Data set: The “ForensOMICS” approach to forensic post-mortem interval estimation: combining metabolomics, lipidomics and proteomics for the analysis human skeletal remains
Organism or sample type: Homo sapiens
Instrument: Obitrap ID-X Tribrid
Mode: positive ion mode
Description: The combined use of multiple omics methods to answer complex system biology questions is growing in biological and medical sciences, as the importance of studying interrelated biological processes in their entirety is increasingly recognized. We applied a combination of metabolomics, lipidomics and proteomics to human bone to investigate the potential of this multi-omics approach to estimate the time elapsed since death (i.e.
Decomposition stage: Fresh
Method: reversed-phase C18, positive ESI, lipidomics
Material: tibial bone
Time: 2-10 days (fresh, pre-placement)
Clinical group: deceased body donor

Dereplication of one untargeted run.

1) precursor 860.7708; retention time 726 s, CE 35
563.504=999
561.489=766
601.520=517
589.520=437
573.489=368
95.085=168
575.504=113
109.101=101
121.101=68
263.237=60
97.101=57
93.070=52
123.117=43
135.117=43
triacylglycerol; TG 51:3; C54H98O6; [M+NH4]+. Sum composition; the individual chains are not resolved.
Peak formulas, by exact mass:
  93.070 = C7H9+
  95.085 = C7H11+
  97.101 = C7H13+
  109.101 = C8H13+
  121.101 = C9H13+
  123.117 = C9H15+
  135.117 = C10H15+
  263.237 = C18H31O+
  561.489 = C36H65O4+
  563.504 = C36H67O4+
  573.489 = C37H65O4+
  575.504 = C37H67O4+
  589.520 = C38H69O4+
  601.520 = C39H69O4+

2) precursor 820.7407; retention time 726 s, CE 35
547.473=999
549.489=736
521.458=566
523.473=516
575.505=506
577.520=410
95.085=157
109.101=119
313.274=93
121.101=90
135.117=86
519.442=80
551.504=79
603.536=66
triacylglycerol; TG 48:2; C51H94O6; [M+NH4]+.
Peak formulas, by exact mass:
  95.085 = C7H11+
  109.101 = C8H13+
  121.101 = C9H13+
  135.117 = C10H15+
  313.274 = C19H37O3+
  519.442 = C33H59O4+
  521.458 = C33H61O4+
  523.473 = C33H63O4+
  547.473 = C35H63O4+
  549.489 = C35H65O4+
  551.504 = C35H67O4+
  575.505 = C37H67O4+
  577.520 = C37H69O4+
  603.536 = C39H71O4+

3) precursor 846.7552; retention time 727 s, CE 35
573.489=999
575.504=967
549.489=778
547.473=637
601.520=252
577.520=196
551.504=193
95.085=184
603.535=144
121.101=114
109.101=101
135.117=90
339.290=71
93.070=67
triacylglycerol; TG 50:3; C53H96O6; [M+NH4]+.
Peak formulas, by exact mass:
  93.070 = C7H9+
  95.085 = C7H11+
  109.101 = C8H13+
  121.101 = C9H13+
  135.117 = C10H15+
  339.290 = C21H39O3+
  547.473 = C35H63O4+
  549.489 = C35H65O4+
  551.504 = C35H67O4+
  573.489 = C37H65O4+
  575.504 = C37H67O4+
  577.520 = C37H69O4+
  601.520 = C39H69O4+
  603.535 = C39H71O4+

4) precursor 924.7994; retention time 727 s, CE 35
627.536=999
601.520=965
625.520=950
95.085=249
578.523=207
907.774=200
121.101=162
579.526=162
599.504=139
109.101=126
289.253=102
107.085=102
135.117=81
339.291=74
Lipid: TG 56:6 (C59H102O6, [M+NH4]+).
Peak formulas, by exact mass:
  95.085 = C7H11+
  107.085 = C8H11+
  109.101 = C8H13+
  121.101 = C9H13+
  135.117 = C10H15+
  289.253 = C20H33O+
  339.291 = C21H39O3+
  599.504 = C39H67O4+
  601.520 = C39H69O4+
  625.520 = C41H69O4+
  627.536 = C41H71O4+
  907.774 = C59H103O6+ (loss of NH3)

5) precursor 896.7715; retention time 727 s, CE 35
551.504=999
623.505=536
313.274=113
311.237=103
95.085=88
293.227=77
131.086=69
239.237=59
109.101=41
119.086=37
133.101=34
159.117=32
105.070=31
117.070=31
Lipid: TG 54:6 (C57H98O6, [M+NH4]+). Sum composition; the individual chains are not resolved.
Peak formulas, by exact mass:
  95.085 = C7H11+
  109.101 = C8H13+
  131.086 = C10H11+
  239.237 = C16H31O+
  293.227 = C22H29+
  311.237 = C22H31O+
  313.274 = C19H37O3+
  551.504 = C35H67O4+
  623.505 = C41H67O4+

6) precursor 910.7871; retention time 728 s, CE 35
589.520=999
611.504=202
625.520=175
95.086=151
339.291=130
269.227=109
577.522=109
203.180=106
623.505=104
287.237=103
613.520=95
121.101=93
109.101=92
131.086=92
Ion C58H104NO6+, likely [M+NH4]+ of C58H100O6; structure open. Likely class: Glycerolipids. Estimated probability 0.96.
Peak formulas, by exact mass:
  95.086 = C7H11+
  109.101 = C8H13+
  121.101 = C9H13+
  131.086 = C10H11+
  203.180 = C15H23+
  269.227 = C20H29+
  287.237 = C20H31O+
  339.291 = C21H39O3+
  577.522 = C40H67NO+•
  589.520 = C38H69O4+
  611.504 = C40H67O4+
  613.520 = C40H69O4+
  623.505 = C41H67O4+
  625.520 = C41H69O4+

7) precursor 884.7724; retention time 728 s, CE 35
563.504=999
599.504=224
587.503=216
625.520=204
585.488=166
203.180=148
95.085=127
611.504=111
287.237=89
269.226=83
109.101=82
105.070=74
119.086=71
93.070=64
Ion C56H102NO6+, likely [M+NH4]+ of C56H98O6; structure open. Likely class: Glycerolipids. Estimated probability 0.96.
Peak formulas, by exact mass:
  93.070 = C7H9+
  95.085 = C7H11+
  105.070 = C8H9+
  109.101 = C8H13+
  119.086 = C9H11+
  203.180 = C15H23+
  269.226 = C20H29+
  287.237 = C20H31O+
  563.504 = C36H67O4+
  585.488 = C38H65O4+
  587.503 = C38H67O4+
  599.504 = C39H67O4+
  611.504 = C40H67O4+
  625.520 = C41H69O4+

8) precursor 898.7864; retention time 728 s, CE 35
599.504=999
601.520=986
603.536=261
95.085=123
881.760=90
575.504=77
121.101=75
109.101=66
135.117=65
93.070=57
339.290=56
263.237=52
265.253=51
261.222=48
triacylglycerol; TG 54:5; C57H100O6; [M+NH4]+.
Peak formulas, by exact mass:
  93.070 = C7H9+
  95.085 = C7H11+
  109.101 = C8H13+
  121.101 = C9H13+
  135.117 = C10H15+
  261.222 = C18H29O+
  263.237 = C18H31O+
  265.253 = C18H33O+
  339.290 = C21H39O3+
  575.504 = C37H67O4+
  599.504 = C39H67O4+
  601.520 = C39H69O4+
  603.536 = C39H71O4+
  881.760 = C57H101O6+ (loss of NH3)

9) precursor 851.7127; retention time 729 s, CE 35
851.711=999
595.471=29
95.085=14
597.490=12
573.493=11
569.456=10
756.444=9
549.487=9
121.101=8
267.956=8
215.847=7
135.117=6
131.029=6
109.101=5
Ion formula probably C53H96NaO6+.
Peak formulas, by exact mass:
  95.085 = C7H11+
  109.101 = C8H13+
  121.101 = C9H13+
  135.117 = C10H15+
  595.471 = C37H64NaO4+
  597.490 = C39H65O4+
  851.711 = C53H96NaO6+ precursor

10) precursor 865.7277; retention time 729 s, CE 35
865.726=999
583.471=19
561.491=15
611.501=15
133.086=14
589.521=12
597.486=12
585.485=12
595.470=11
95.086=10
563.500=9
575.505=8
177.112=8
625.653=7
Ion C54H98NaO6+, likely [M+Na]+ of C54H98O6; structure open. Likely class: Glycerolipids. Estimated probability 0.92.
Peak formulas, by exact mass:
  95.086 = C7H11+
  563.500 = C34H68NaO4+
  575.505 = C37H67O4+
  585.485 = C36H66NaO4+
  589.521 = C38H69O4+
  595.470 = C37H64NaO4+
  611.501 = C38H68NaO4+
  865.726 = C54H98NaO6+ precursor

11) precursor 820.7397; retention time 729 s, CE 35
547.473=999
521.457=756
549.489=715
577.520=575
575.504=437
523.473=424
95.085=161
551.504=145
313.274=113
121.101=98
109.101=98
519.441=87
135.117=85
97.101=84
Level 3: TG 48:2 | C51H94O6 | [M+NH4]+.
Peak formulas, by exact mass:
  95.085 = C7H11+
  97.101 = C7H13+
  109.101 = C8H13+
  121.101 = C9H13+
  135.117 = C10H15+
  313.274 = C19H37O3+
  519.441 = C33H59O4+
  521.457 = C33H61O4+
  523.473 = C33H63O4+
  547.473 = C35H63O4+
  549.489 = C35H65O4+
  551.504 = C35H67O4+
  575.504 = C37H67O4+
  577.520 = C37H69O4+

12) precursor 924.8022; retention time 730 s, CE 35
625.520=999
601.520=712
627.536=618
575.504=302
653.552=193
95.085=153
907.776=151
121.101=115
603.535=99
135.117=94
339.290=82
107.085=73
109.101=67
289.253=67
Level 3: TG 56:6 | C59H102O6 | [M+NH4]+.
Peak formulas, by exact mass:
  95.085 = C7H11+
  107.085 = C8H11+
  109.101 = C8H13+
  121.101 = C9H13+
  135.117 = C10H15+
  289.253 = C20H33O+
  339.290 = C21H39O3+
  575.504 = C37H67O4+
  601.520 = C39H69O4+
  603.535 = C39H71O4+
  625.520 = C41H69O4+
  627.536 = C41H71O4+
  653.552 = C43H73O4+
  907.776 = C59H103O6+ (loss of NH3)

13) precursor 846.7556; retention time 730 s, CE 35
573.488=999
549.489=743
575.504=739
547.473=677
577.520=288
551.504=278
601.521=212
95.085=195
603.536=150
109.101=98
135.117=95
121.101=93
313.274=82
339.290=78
[M+NH4]+ of TG 50:3, C53H96O6 (rule-based lipid annotation). Sum composition; the individual chains are not resolved.
Peak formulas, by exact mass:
  95.085 = C7H11+
  109.101 = C8H13+
  121.101 = C9H13+
  135.117 = C10H15+
  313.274 = C19H37O3+
  339.290 = C21H39O3+
  547.473 = C35H63O4+
  549.489 = C35H65O4+
  551.504 = C35H67O4+
  573.488 = C37H65O4+
  575.504 = C37H67O4+
  577.520 = C37H69O4+
  601.521 = C39H69O4+
  603.536 = C39H71O4+

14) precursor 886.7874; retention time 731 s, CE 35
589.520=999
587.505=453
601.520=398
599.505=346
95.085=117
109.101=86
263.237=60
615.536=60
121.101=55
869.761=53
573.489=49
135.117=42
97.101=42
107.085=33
[M+NH4]+ of TG 53:4, C56H100O6 (rule-based lipid annotation). Sum composition; the individual chains are not resolved.
Peak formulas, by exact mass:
  95.085 = C7H11+
  97.101 = C7H13+
  109.101 = C8H13+
  121.101 = C9H13+
  135.117 = C10H15+
  263.237 = C18H31O+
  573.489 = C37H65O4+
  587.505 = C38H67O4+
  589.520 = C38H69O4+
  599.505 = C39H67O4+
  601.520 = C39H69O4+
  615.536 = C40H71O4+
  869.761 = C56H101O6+ (loss of NH3)

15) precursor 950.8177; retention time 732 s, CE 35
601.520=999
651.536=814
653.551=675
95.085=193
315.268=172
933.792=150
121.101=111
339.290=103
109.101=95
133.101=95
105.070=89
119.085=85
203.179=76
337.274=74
triacylglycerol; TG 58:7; C61H104O6; [M+NH4]+.
Peak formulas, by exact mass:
  95.085 = C7H11+
  105.070 = C8H9+
  109.101 = C8H13+
  119.085 = C9H11+
  121.101 = C9H13+
  203.179 = C15H23+
  315.268 = C22H35O+
  337.274 = C21H37O3+
  339.290 = C21H39O3+
  601.520 = C39H69O4+
  651.536 = C43H71O4+
  653.551 = C43H73O4+
  933.792 = C61H105O6+ (loss of NH3)

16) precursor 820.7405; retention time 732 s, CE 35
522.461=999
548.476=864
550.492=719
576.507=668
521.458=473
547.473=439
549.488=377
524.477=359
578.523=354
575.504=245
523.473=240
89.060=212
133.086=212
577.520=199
triacylglycerol; TG 48:2; C51H94O6; [M+NH4]+. Only the total of carbons and double bonds is known.
Peak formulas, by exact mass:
  521.458 = C33H61O4+
  523.473 = C33H63O4+
  547.473 = C35H63O4+
  549.488 = C35H65O4+
  575.504 = C37H67O4+
  577.520 = C37H69O4+

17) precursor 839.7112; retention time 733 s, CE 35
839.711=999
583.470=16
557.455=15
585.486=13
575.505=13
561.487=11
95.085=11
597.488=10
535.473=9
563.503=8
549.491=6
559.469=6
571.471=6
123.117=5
Ion C52H96NaO6+, likely [M+Na]+ of C52H96O6; structure open. Likely class: Glycerolipids. Estimated probability 0.97.
Peak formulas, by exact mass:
  95.085 = C7H11+
  123.117 = C9H15+
  535.473 = C34H63O4+
  559.469 = C34H64NaO4+
  575.505 = C37H67O4+
  583.470 = C36H64NaO4+
  585.486 = C36H66NaO4+
  597.488 = C37H66NaO4+
  839.711 = C52H96NaO6+ precursor

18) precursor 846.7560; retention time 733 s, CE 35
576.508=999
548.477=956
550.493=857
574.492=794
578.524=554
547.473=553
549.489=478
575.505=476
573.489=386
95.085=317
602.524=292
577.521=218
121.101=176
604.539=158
Level 3: TG 50:3 | C53H96O6 | [M+NH4]+.
Peak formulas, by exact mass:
  95.085 = C7H11+
  121.101 = C9H13+
  547.473 = C35H63O4+
  549.489 = C35H65O4+
  573.489 = C37H65O4+
  575.505 = C37H67O4+
  577.521 = C37H69O4+

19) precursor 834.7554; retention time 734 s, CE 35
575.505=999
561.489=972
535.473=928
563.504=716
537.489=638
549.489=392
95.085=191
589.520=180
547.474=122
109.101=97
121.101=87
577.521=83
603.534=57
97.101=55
triacylglycerol; TG 49:2; C52H96O6; [M+NH4]+.
Peak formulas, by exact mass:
  95.085 = C7H11+
  97.101 = C7H13+
  109.101 = C8H13+
  121.101 = C9H13+
  535.473 = C34H63O4+
  537.489 = C34H65O4+
  547.474 = C35H63O4+
  549.489 = C35H65O4+
  561.489 = C36H65O4+
  563.504 = C36H67O4+
  575.505 = C37H67O4+
  577.521 = C37H69O4+
  589.520 = C38H69O4+
  603.534 = C39H71O4+

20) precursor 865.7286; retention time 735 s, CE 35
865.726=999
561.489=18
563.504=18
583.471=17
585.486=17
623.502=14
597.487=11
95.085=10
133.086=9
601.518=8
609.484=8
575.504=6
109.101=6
Ion C54H98NaO6+, likely [M+Na]+ of C54H98O6; structure open. Likely class: Glycerolipids. Estimated probability 0.96.
Peak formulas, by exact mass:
  95.085 = C7H11+
  109.101 = C8H13+
  561.489 = C36H65O4+
  563.504 = C36H67O4+
  575.504 = C37H67O4+
  609.484 = C38H66NaO4+
  623.502 = C39H68NaO4+
  865.726 = C54H98NaO6+ precursor

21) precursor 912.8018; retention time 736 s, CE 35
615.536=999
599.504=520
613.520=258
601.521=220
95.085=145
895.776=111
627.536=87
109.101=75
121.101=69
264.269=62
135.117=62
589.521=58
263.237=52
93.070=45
Level 3: TG 55:5 | C58H102O6 | [M+NH4]+.
Peak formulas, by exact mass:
  93.070 = C7H9+
  95.085 = C7H11+
  109.101 = C8H13+
  121.101 = C9H13+
  135.117 = C10H15+
  263.237 = C18H31O+
  264.269 = C18H34N+
  589.521 = C38H69O4+
  599.504 = C39H67O4+
  601.521 = C39H69O4+
  613.520 = C40H69O4+
  615.536 = C40H71O4+
  627.536 = C41H71O4+
  895.776 = C58H103O6+ (loss of NH3)

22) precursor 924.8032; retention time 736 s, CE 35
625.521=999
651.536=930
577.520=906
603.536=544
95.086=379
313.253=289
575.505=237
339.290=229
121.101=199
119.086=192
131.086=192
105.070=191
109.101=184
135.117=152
Level 3: TG 56:6 | C59H102O6 | [M+NH4]+.
Peak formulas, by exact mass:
  95.086 = C7H11+
  105.070 = C8H9+
  109.101 = C8H13+
  119.086 = C9H11+
  121.101 = C9H13+
  131.086 = C10H11+
  135.117 = C10H15+
  313.253 = C22H33O+
  339.290 = C21H39O3+
  575.505 = C37H67O4+
  577.520 = C37H69O4+
  603.536 = C39H71O4+
  625.521 = C41H69O4+
  651.536 = C43H71O4+

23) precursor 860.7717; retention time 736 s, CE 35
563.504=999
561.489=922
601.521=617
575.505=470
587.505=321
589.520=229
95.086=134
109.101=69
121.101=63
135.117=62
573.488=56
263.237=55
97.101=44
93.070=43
[M+NH4]+ of TG 51:3, C54H98O6 (rule-based lipid annotation).
Peak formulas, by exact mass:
  93.070 = C7H9+
  95.086 = C7H11+
  97.101 = C7H13+
  109.101 = C8H13+
  121.101 = C9H13+
  135.117 = C10H15+
  263.237 = C18H31O+
  561.489 = C36H65O4+
  563.504 = C36H67O4+
  573.488 = C37H65O4+
  575.505 = C37H67O4+
  587.505 = C38H67O4+
  589.520 = C38H69O4+
  601.521 = C39H69O4+

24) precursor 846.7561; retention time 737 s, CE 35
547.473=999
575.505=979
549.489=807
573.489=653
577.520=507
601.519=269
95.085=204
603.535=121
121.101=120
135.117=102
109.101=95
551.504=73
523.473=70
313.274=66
triacylglycerol; TG 50:3; C53H96O6; [M+NH4]+.
Peak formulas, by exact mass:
  95.085 = C7H11+
  109.101 = C8H13+
  121.101 = C9H13+
  135.117 = C10H15+
  313.274 = C19H37O3+
  523.473 = C33H63O4+
  547.473 = C35H63O4+
  549.489 = C35H65O4+
  551.504 = C35H67O4+
  573.489 = C37H65O4+
  575.505 = C37H67O4+
  577.520 = C37H69O4+
  601.519 = C39H69O4+
  603.535 = C39H71O4+

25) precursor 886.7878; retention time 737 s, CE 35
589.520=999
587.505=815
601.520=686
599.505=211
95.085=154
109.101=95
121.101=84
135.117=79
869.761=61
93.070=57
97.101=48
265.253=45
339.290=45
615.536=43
Level 3: TG 53:4 | C56H100O6 | [M+NH4]+.
Peak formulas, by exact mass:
  93.070 = C7H9+
  95.085 = C7H11+
  97.101 = C7H13+
  109.101 = C8H13+
  121.101 = C9H13+
  135.117 = C10H15+
  265.253 = C18H33O+
  339.290 = C21H39O3+
  587.505 = C38H67O4+
  589.520 = C38H69O4+
  599.505 = C39H67O4+
  601.520 = C39H69O4+
  615.536 = C40H71O4+
  869.761 = C56H101O6+ (loss of NH3)

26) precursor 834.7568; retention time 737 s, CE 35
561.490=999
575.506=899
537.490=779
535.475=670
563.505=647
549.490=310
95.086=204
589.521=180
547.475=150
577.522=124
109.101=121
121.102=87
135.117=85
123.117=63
triacylglycerol; TG 49:2; C52H96O6; [M+NH4]+. Only the total of carbons and double bonds is known.
Peak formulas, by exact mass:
  95.086 = C7H11+
  109.101 = C8H13+
  121.102 = C9H13+
  123.117 = C9H15+
  135.117 = C10H15+
  549.490 = C35H65O4+
  561.490 = C36H65O4+
  563.505 = C36H67O4+
  575.506 = C37H67O4+
  577.522 = C37H69O4+
  589.521 = C38H69O4+

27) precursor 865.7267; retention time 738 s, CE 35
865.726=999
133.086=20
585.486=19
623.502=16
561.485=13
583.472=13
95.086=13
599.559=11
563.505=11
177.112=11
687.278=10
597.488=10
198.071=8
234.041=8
Ion formula probably C54H98NaO6+.
Peak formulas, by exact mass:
  95.086 = C7H11+
  561.485 = C34H66NaO4+
  563.505 = C36H67O4+
  623.502 = C39H68NaO4+
  865.726 = C54H98NaO6+ precursor

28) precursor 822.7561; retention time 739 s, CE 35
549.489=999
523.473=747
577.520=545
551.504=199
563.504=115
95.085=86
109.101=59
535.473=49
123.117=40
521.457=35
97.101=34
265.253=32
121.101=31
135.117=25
Level 3: TG 48:1 | C51H96O6 | [M+NH4]+. Sum composition; the individual chains are not resolved.
Peak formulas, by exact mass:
  95.085 = C7H11+
  109.101 = C8H13+
  123.117 = C9H15+
  523.473 = C33H63O4+
  535.473 = C34H63O4+
  549.489 = C35H65O4+
  551.504 = C35H67O4+
  563.504 = C36H67O4+
  577.520 = C37H69O4+

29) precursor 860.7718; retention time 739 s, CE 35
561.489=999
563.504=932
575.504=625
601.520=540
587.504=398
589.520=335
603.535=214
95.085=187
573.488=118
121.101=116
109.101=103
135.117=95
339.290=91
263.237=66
Level 3: TG 51:3 | C54H98O6 | [M+NH4]+.
Peak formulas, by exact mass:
  95.085 = C7H11+
  109.101 = C8H13+
  121.101 = C9H13+
  135.117 = C10H15+
  263.237 = C18H31O+
  339.290 = C21H39O3+
  561.489 = C36H65O4+
  563.504 = C36H67O4+
  573.488 = C37H65O4+
  575.504 = C37H67O4+
  587.504 = C38H67O4+
  589.520 = C38H69O4+
  601.520 = C39H69O4+
  603.535 = C39H71O4+

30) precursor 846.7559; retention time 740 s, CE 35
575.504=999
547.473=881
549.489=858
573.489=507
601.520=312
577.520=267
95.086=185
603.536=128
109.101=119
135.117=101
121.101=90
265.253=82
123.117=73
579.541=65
Ion C53H100NO6+, likely [M+NH4]+ of C53H96O6; structure open. Likely class: Glycerolipids. Estimated probability 0.96.
Peak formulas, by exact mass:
  95.086 = C7H11+
  109.101 = C8H13+
  121.101 = C9H13+
  123.117 = C9H15+
  135.117 = C10H15+
  265.253 = C18H33O+
  547.473 = C35H63O4+
  549.489 = C35H65O4+
  573.489 = C37H65O4+
  575.504 = C37H67O4+
  577.520 = C37H69O4+
  601.520 = C39H69O4+
  603.536 = C39H71O4+
